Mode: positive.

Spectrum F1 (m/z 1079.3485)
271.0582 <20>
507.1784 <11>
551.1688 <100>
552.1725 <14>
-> Unknown. It comes off at 443 s.

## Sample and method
Sample origin: Streptomyces sp.
Acquired on: Q Exactive
Preparation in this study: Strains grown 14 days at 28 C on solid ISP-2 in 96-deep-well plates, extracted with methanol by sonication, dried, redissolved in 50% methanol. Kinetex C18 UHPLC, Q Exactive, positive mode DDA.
Run details: material: culture extract; method: C18 reversed phase, positive mode DDA, Q Exactive; extract: methanol; time: 14 days; medium: ISP-2 agar
Study: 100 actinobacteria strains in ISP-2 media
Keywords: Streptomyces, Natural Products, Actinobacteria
